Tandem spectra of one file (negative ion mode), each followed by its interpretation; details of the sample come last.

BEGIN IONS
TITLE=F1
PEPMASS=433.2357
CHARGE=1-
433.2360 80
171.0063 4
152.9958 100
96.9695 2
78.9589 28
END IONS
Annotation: Likely formula C21H39O7P ([M-H]-, ion C21H38O7P-). Class: Glycerophospholipids. Estimated probability 1.00.
Fragment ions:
78.9589: O3P-
152.9958: C3H6O5P-
433.2360: precursor

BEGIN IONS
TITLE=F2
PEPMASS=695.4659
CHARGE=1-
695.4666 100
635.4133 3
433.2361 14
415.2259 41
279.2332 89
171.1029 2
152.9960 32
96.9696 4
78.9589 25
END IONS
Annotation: [M-H]- of PA 18:2_18:2, C39H69O8P (rule-based lipid annotation). Double-bond positions are not determined.
Fragment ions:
78.9589: O3P-
152.9960: C3H6O5P-
279.2332: C18H31O2-
415.2259: C21H36O6P-
433.2361: C21H38O7P-
695.4666: precursor

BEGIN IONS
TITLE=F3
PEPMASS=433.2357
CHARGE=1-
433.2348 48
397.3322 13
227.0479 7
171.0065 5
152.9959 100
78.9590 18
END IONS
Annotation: Likely formula C21H39O7P ([M-H]-, ion C21H38O7P-). Class: Glycerophospholipids. Estimated probability 0.98.
Fragment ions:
78.9590: O3P-
152.9959: C3H6O5P-
171.0065: C3H8O6P-
227.0479: C10H12O4P-
433.2348: precursor

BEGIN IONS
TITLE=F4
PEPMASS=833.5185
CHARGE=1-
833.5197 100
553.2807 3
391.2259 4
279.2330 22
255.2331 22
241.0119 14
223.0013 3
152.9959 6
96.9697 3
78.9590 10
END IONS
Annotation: Level 3: PI 16:0_18:2 | C43H79O13P | [M-H]-. Chain lengths come from the fragments; sn-positions and double-bond positions are open.
Fragment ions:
78.9590: O3P-
96.9697: H2O4P-
152.9959: C3H6O5P-
223.0013: C6H8O7P-
241.0119: C6H10O8P-
255.2331: C16H31O2-
279.2330: C18H31O2-
391.2259: C19H36O6P-
833.5197: precursor

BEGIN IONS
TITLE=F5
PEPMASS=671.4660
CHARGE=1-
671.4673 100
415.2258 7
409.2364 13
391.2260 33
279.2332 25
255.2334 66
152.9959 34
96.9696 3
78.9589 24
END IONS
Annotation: [M-H]- of PA 16:0_18:2, C37H69O8P (rule-based lipid annotation).
Fragment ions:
78.9589: O3P-
96.9696: H2O4P-
152.9959: C3H6O5P-
255.2334: C16H31O2-
279.2332: C18H31O2-
391.2260: C19H36O6P-
409.2364: C19H38O7P-
415.2258: C21H36O6P-
671.4673: precursor

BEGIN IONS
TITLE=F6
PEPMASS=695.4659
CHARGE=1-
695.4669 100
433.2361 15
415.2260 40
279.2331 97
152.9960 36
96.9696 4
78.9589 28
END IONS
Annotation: PA 18:2_18:2, C39H69O8P, [M-H]-; phosphatidic acid by its class-specific fragments.
Fragment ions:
78.9589: O3P-
152.9960: C3H6O5P-
279.2331: C18H31O2-
415.2260: C21H36O6P-
433.2361: C21H38O7P-
695.4669: precursor

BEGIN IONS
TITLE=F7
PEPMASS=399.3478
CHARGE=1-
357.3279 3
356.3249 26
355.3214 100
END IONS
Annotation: Ion formula C24H47O4-; adduct and structure open. Estimated probability 1.00.
Fragment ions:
355.3214: C22H43O3- loss of C2H4O

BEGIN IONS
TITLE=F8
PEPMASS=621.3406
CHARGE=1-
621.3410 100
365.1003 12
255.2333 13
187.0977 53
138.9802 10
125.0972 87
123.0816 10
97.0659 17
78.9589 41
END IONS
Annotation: Likely formula C30H55O11P ([M-H]-, ion C30H54O11P-). Class: Glycerophospholipids. Estimated probability 0.98.
Fragment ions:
78.9589: O3P-
97.0659: C6H9O-
123.0816: C8H11O-
125.0972: C8H13O-
138.9802: C2H4O5P-
187.0977: C9H15O4-
255.2333: C16H31O2-
365.1003: C14H22O9P-
621.3410: precursor

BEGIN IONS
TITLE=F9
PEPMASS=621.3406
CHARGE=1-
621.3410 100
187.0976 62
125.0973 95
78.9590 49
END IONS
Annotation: Likely formula C30H55O11P ([M-H]-, ion C30H54O11P-). Class: Glycerophospholipids. Estimated probability 0.97.
Fragment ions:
78.9590: O3P-
125.0973: C8H13O-
187.0976: C9H15O4-
621.3410: precursor

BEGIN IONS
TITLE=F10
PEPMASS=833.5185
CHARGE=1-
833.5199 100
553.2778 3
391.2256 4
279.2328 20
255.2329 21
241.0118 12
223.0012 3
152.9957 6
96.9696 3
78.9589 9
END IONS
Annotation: phosphatidylinositol; PI 16:0_18:2; C43H79O13P; [M-H]-.
Fragment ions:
78.9589: O3P-
96.9696: H2O4P-
152.9957: C3H6O5P-
223.0012: C6H8O7P-
241.0118: C6H10O8P-
255.2329: C16H31O2-
279.2328: C18H31O2-
391.2256: C19H36O6P-
553.2778: C25H46O11P-
833.5199: precursor

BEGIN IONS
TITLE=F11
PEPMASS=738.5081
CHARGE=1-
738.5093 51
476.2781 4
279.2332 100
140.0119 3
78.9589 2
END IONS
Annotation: phosphatidylethanolamine; PE 18:2_18:2; C41H74NO8P; [M-H]-.
Fragment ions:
279.2332: C18H31O2-
738.5093: precursor

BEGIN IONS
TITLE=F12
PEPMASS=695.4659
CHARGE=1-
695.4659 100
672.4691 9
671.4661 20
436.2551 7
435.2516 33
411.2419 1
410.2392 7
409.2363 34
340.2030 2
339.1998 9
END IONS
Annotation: Likely formula C39H69O8P ([M-H]-, ion C39H68O8P-). Class: Glycerophospholipids. Estimated probability 0.92.
Fragment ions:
409.2363: C19H38O7P-
435.2516: C21H40O7P-
695.4659: precursor
